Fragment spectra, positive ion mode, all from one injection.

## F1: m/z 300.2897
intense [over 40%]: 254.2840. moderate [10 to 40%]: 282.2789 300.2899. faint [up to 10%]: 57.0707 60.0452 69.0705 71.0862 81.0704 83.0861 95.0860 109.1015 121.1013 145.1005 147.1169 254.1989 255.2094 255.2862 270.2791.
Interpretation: Ion C18H38NO2+, likely [M+H]+ of C18H37NO2; structure open. (p = 0.83). RT = 372 s.
Peak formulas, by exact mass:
57.0707 C4H9+
60.0452 C2H6NO+
69.0705 C5H9+
71.0862 C5H11+
81.0704 C6H9+
83.0861 C6H11+
95.0860 C7H11+
109.1015 C8H13+
121.1013 C9H13+
147.1169 C11H15+
254.2840 C17H36N+
270.2791 C17H36NO+
282.2789 C18H36NO+
300.2899 C18H38NO2+ (precursor)
Possible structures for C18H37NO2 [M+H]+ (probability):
2-aminooctadecanoic acid, CCCCCCCCCCCCCCCCC(N)C(=O)O: 6%
3-dehydro-sphinganine, CCCCCCCCCCCCCCCC(=O)C(N)CO: 5%
other: 89%

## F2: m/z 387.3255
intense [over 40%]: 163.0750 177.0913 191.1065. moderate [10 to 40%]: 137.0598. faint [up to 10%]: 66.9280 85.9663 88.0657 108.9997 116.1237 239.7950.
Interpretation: Ion formula C26H43O2+; adduct and structure open. (p = 0.94). RT = 475 s.
Peak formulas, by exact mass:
137.0598 C8H9O2+
163.0750 C10H11O2+
177.0913 C11H13O2+
191.1065 C12H15O2+

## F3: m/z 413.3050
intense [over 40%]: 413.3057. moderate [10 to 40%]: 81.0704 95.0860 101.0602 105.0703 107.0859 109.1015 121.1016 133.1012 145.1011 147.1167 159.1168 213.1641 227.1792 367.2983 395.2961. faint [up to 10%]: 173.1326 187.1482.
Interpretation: Level 3: related to the [M+H]+ ion of Dehydroeburicoic acid, C=C(CCC(C(=O)O)C1CCC2(C)C3=CCC4C(C)(CCC(O)C4(C)C)C3=CCC12C)C(C)C, with -C4H8 (-56.0626 Da). 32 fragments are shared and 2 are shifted. Formula C27H40O3, [M+H]+. The scaffold is a hypothesis. RT = 268 s.
Peak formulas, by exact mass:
81.0704 C6H9+
95.0860 C7H11+
105.0703 C8H9+
107.0859 C8H11+
109.1015 C8H13+
121.1016 C9H13+
133.1012 C10H13+
145.1011 C11H13+
147.1167 C11H15+
159.1168 C12H15+
173.1326 C13H17+
187.1482 C14H19+
213.1641 C16H21+
227.1792 C17H23+
413.3057 C27H41O3+ (precursor)

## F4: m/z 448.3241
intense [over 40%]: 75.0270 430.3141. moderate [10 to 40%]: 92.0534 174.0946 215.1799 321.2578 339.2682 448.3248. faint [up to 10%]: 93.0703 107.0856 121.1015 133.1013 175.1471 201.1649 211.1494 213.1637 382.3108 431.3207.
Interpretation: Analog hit: Met-DCA | CSCCC(NC(=O)CCC(C)C1CCC2C3CCC4CC(O)CCC4(C)C3CC(O)C12C)C(=O)O | [M+H-H2O]+ | delta -58.0055 | -C2H2O2. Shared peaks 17, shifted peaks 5. Ion formula C27H46NO2S+. The link is tentative. RT = 357 s.
Peak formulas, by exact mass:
75.0270 C3H7S+
92.0534 C3H10NS+
93.0703 C7H9+
107.0856 C8H11+
121.1015 C9H13+
133.1013 C10H13+
174.0946 C8H16NOS+
211.1494 C16H19+
213.1637 C16H21+
215.1799 C16H23+
321.2578 C24H33+
339.2682 C24H35O+
382.3108 C26H40NO+
430.3141 C27H44NOS+
448.3248 C27H46NO2S+ (precursor)

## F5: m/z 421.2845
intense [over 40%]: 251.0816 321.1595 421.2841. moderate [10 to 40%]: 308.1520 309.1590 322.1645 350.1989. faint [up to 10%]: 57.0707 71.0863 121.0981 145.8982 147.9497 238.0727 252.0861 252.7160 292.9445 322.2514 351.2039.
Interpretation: Ion C27H37N2O2+, likely [M+H]+ of C27H36N2O2; structure open. (p = 0.99). RT = 562 s.
Peak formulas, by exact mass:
57.0707 C4H9+
71.0863 C5H11+
251.0816 C15H11N2O2+
308.1520 C19H20N2O2+•
321.1595 C20H21N2O2+
350.1989 C22H26N2O2+•
421.2841 C27H37N2O2+ (precursor)
Possible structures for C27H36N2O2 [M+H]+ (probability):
1-(2-ethylhexylamino)-4-(pentylamino)anthracene-9,10-dione, CCCCCNc1ccc(NCC(CC)CCCC)c2c1C(=O)c1ccccc1C2=O: 10%
CCCCCCCCNc1ccc(NCCCCC)c2c1C(=O)c1ccccc1C2=O (in silico): 9%
CCCCC(CC)CNc1ccc(NCCC(C)C)c2c1C(=O)c1ccccc1C2=O: 9%
other: 72%

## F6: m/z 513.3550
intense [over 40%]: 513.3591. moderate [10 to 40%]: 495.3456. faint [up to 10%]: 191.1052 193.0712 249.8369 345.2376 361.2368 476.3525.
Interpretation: Ion C30H50NaO5+, likely [M+Na]+ of C30H50O5; structure open. Class: Prenol lipids. (p = 0.94). RT = 352 s.
Peak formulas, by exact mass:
191.1052 C10H16NaO2+
361.2368 C20H34NaO4+
495.3456 C30H48NaO4+
513.3591 C30H50NaO5+ (precursor)

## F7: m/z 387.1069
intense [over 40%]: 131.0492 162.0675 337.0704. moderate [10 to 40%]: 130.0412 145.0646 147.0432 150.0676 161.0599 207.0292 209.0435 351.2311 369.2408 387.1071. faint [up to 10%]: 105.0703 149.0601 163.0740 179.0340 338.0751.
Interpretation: Tentative: Cleomiscosin A (C20H18O8, [M+H]+), COc1cc(C2Oc3c(OC)cc4ccc(=O)oc4c3OC2CO)ccc1O, or a close isomer. RT = 234 s.
Peak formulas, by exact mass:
105.0703 C8H9+
130.0412 C9H6O+•
131.0492 C9H7O+
145.0646 C10H9O+
149.0601 C9H9O2+
150.0676 C9H10O2+•
161.0599 C10H9O2+
162.0675 C10H10O2+•
179.0340 C9H7O4+
207.0292 C10H7O5+
337.0704 C19H13O6+
387.1071 C20H19O8+ (precursor)

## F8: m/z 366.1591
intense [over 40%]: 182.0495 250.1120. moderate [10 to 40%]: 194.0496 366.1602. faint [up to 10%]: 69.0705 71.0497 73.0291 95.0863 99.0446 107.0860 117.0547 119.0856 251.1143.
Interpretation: Ion C16H24N5O3S+, likely [M+H]+ of C16H23N5O3S; structure open. Class: Purine nucleosides. (p = 0.95). RT = 266 s.
Peak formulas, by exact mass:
117.0547 C5H9O3+
182.0495 C6H8N5S+
194.0496 C7H8N5S+
250.1120 C11H16N5S+
366.1602 C16H24N5O3S+ (precursor)
Possible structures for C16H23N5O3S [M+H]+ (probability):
CSc1nc(NCC=C(C)C)c2ncn(C3CC(O)C(CO)O3)c2n1 (in silico): 19%
other: 81%

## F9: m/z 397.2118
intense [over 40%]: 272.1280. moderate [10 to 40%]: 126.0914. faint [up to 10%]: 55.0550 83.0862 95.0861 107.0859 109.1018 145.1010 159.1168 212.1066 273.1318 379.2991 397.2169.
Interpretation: Ion formula C23H29N2O4+; adduct and structure open. (p = 0.98). RT = 265 s.
Peak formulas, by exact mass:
83.0862 C6H11+
126.0914 C7H12NO+
272.1280 C16H18NO3+
397.2169 C23H29N2O4+ (precursor)

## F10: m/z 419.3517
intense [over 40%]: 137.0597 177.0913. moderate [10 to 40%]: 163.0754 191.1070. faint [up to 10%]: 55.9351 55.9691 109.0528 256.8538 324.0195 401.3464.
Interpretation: Ion C27H47O3+, likely [M+H]+ of C27H46O3; structure open. Class: Prenol lipids. (p = 0.95). RT = 496 s.
Peak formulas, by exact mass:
137.0597 C8H9O2+
163.0754 C10H11O2+
177.0913 C11H13O2+
191.1070 C12H15O2+
Possible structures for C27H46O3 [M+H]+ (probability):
Cc1cc(O)cc2c1OC(C)(CCCC(C)CCCC(C)CCCC(C)CO)CC2: 49%
other: 51%

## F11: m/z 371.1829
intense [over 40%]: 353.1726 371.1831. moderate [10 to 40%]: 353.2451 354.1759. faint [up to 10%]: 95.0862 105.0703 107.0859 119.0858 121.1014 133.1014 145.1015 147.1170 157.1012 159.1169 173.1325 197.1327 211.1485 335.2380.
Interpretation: Ion C20H28NaO5+, likely [M+Na]+ of C20H28O5; structure open. (p = 0.93). RT = 240 s.
Peak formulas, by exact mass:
95.0862 C7H11+
105.0703 C8H9+
107.0859 C8H11+
119.0858 C9H11+
121.1014 C9H13+
133.1014 C10H13+
145.1015 C11H13+
147.1170 C11H15+
157.1012 C12H13+
159.1169 C12H15+
173.1325 C13H17+
197.1327 C15H17+
211.1485 C16H19+
353.1726 C20H26NaO4+
371.1831 C20H28NaO5+ (precursor)

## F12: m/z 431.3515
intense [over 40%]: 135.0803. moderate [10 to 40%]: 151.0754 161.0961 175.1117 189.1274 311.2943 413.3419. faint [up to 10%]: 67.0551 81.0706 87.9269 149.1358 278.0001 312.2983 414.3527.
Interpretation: Ion formula C28H47O3+; adduct and structure open. (p = 0.99). RT = 442 s.
Peak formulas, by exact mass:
67.0551 C5H7+
81.0706 C6H9+
135.0803 C9H11O+
151.0754 C9H11O2+
161.0961 C11H13O+
175.1117 C12H15O+
189.1274 C13H17O+
311.2943 C20H39O2+
413.3419 C28H45O2+

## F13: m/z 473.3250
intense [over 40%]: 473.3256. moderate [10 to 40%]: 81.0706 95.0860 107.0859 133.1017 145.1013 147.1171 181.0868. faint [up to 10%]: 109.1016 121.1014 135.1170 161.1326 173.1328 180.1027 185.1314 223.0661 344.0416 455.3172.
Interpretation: Best ion formula, uncertain: C29H45O5+. (p = 0.61). RT = 294 s.
Peak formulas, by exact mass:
81.0706 C6H9+
95.0860 C7H11+
107.0859 C8H11+
109.1016 C8H13+
121.1014 C9H13+
133.1017 C10H13+
135.1170 C10H15+
145.1013 C11H13+
147.1171 C11H15+
161.1326 C12H17+
173.1328 C13H17+
181.0868 C10H13O3+
455.3172 C29H43O4+
473.3256 C29H45O5+ (precursor)

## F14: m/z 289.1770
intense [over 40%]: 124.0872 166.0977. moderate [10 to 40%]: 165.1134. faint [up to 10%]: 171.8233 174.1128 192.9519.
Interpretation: Ion C14H21N6O+, likely [M+H]+ of C14H20N6O; structure open. (p = 0.95). RT = 710 s.
Peak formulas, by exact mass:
124.0872 C6H10N3+
165.1134 C8H13N4+
166.0977 C8H12N3O+

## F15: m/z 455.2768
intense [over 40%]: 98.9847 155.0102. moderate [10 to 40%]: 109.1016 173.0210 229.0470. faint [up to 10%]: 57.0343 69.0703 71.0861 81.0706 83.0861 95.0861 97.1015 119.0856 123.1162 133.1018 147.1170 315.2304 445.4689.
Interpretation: Ion C21H44O8P+, likely [M+H]+ of C21H43O8P; structure open. Class: Glycerophospholipids. (p = 0.95). RT = 369 s.
Peak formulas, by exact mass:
57.0343 C3H5O+
69.0703 C5H9+
71.0861 C5H11+
81.0706 C6H9+
83.0861 C6H11+
95.0861 C7H11+
97.1015 C7H13+
98.9847 H4O4P+
109.1016 C8H13+
119.0856 C9H11+
123.1162 C9H15+
133.1018 C10H13+
147.1170 C11H15+
155.0102 C3H8O5P+
173.0210 C3H10O6P+
229.0470 C6H14O7P+

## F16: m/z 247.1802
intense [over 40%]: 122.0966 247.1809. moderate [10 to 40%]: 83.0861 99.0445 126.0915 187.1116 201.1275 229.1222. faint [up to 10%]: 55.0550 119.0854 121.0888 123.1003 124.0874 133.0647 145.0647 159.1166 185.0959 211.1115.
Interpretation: Ion formula C15H23N2O+; adduct and structure open. (p = 0.98). RT = 247 s.
Peak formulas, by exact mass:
55.0550 C4H7+
83.0861 C6H11+
119.0854 C9H11+
122.0966 C8H12N+
126.0915 C7H12NO+
133.0647 C9H9O+
145.0647 C10H9O+
159.1166 C12H15+
187.1116 C13H15O+
201.1275 C14H17O+
247.1809 C15H23N2O+ (precursor)

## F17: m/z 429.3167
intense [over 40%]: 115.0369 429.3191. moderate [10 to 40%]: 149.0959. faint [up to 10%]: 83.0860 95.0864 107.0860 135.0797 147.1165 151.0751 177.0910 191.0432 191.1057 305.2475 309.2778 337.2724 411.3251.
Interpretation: Ion C22H46NaO6+, likely [M+Na]+ of C22H46O6; structure open. (p = 0.91). RT = 408 s.
Peak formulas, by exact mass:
83.0860 C6H11+
95.0864 C7H11+
107.0860 C8H11+
115.0369 C3H8NaO3+
147.1165 C11H15+
149.0959 C10H13O+
151.0751 C9H11O2+
305.2475 C20H33O2+
309.2778 C18H38NaO2+
337.2724 C19H38NaO3+
429.3191 C22H46NaO6+ (precursor)

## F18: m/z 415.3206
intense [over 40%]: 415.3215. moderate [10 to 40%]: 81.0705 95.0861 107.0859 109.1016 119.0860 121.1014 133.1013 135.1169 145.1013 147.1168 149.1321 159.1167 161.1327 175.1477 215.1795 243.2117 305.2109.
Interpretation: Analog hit: Obeticholic acid | CCC1C(O)C2C3CCC(C(C)CCC(=O)O)C3(C)CCC2C2(C)CCC(O)CC12 | [M+H-H2O]+ | delta +12.0000 | +C. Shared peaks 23, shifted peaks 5. That gives C27H43O3+. The scaffold is a hypothesis. RT = 363 s.
Peak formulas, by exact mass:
81.0705 C6H9+
95.0861 C7H11+
107.0859 C8H11+
109.1016 C8H13+
119.0860 C9H11+
121.1014 C9H13+
133.1013 C10H13+
135.1169 C10H15+
145.1013 C11H13+
147.1168 C11H15+
149.1321 C11H17+
159.1167 C12H15+
161.1327 C12H17+
175.1477 C13H19+
215.1795 C16H23+
243.2117 C18H27+
415.3215 C27H43O3+ (precursor)

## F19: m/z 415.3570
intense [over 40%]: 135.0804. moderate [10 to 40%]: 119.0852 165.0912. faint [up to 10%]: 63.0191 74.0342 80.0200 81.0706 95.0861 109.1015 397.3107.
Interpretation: Ion formula C28H47O2+; adduct and structure open. (p = 0.91). RT = 400 s.
Peak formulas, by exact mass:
81.0706 C6H9+
95.0861 C7H11+
109.1015 C8H13+
119.0852 C9H11+
135.0804 C9H11O+
165.0912 C10H13O2+

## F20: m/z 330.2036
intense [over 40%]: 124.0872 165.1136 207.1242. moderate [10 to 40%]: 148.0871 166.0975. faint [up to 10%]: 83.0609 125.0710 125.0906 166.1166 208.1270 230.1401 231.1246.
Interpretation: Ion formula C16H24N7O+; adduct and structure open. This ion alone may not settle the call. (p = 0.93). RT = 709 s.
Peak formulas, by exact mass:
83.0609 C4H7N2+
124.0872 C6H10N3+
125.0710 C6H9N2O+
148.0871 C8H10N3+
165.1136 C8H13N4+
166.0975 C8H12N3O+
207.1242 C10H15N4O+
230.1401 C12H16N5+

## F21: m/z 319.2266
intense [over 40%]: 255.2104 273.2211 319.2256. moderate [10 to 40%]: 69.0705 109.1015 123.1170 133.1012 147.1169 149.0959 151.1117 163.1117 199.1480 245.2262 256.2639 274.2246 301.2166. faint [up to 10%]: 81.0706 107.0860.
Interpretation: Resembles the [M+H-H2O]+ spectrum of 7-hydroxy-1,4a-dimethyl-9-oxo-7-propan-2-yl-2,3,4,4b,5,6,10,10a-octahydrophenanthrene-1-carboxylic acid (CC(C)C1(O)C=C2C(=O)CC3C(C)(C(=O)O)CCCC3(C)C2CC1, m/z 317.2111); the precursor differs by +H2. 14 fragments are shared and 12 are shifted. Ion formula C20H31O3+. Treat the relationship as a lead only. RT = 303 s.
Peak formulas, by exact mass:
81.0706 C6H9+
107.0860 C8H11+
109.1015 C8H13+
123.1170 C9H15+
133.1012 C10H13+
147.1169 C11H15+
149.0959 C10H13O+
151.1117 C10H15O+
163.1117 C11H15O+
199.1480 C15H19+
245.2262 C18H29+
255.2104 C19H27+
273.2211 C19H29O+
301.2166 C20H29O2+
319.2256 C20H31O3+ (precursor)

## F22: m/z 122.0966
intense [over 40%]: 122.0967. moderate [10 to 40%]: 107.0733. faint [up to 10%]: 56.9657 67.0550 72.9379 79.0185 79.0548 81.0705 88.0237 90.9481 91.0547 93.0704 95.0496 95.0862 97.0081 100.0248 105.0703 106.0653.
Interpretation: Ion formula C8H12N+; adduct and structure open. (p = 0.99). RT = 244 s.
Peak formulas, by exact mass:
67.0550 C5H7+
79.0548 C6H7+
81.0705 C6H9+
91.0547 C7H7+
93.0704 C7H9+
95.0862 C7H11+
105.0703 C8H9+
106.0653 C7H8N+
107.0733 C7H9N+•
122.0967 C8H12N+ (precursor)

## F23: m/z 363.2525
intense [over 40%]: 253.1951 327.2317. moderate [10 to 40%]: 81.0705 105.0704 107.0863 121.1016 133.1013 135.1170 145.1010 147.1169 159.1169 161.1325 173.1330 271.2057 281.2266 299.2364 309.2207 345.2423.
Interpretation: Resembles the [M+H-H2O]+ spectrum of Muricholic acid (CC(CCC(=O)O)C1CCC2C3C(O)C(O)C4CC(O)CCC4(C)C3CCC12C, m/z 391.2843); the precursor differs by -C2H4. (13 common, 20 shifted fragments) That gives C22H35O4+. The scaffold is a hypothesis. RT = 241 s.
Peak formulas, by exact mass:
81.0705 C6H9+
105.0704 C8H9+
107.0863 C8H11+
121.1016 C9H13+
133.1013 C10H13+
135.1170 C10H15+
145.1010 C11H13+
147.1169 C11H15+
159.1169 C12H15+
161.1325 C12H17+
173.1330 C13H17+
281.2266 C21H29+
327.2317 C22H31O2+
345.2423 C22H33O3+

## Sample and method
Species: Rattus norvegicus
Acquired on: Q Exactive
Preparation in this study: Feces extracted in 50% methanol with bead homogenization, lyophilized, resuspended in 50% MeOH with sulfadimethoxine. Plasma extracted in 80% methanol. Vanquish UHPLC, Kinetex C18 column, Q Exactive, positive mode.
Extract: methanol-water methanol-water (1:1)
Material: feces
Latitude and longitude as deposited: 42.06 N, 87.67 W
Method: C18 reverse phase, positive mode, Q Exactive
Time: time point 2
Strain: Sprague Dawley
Treatment: control diet
Data set: ONR Primary - Stool and Plasma
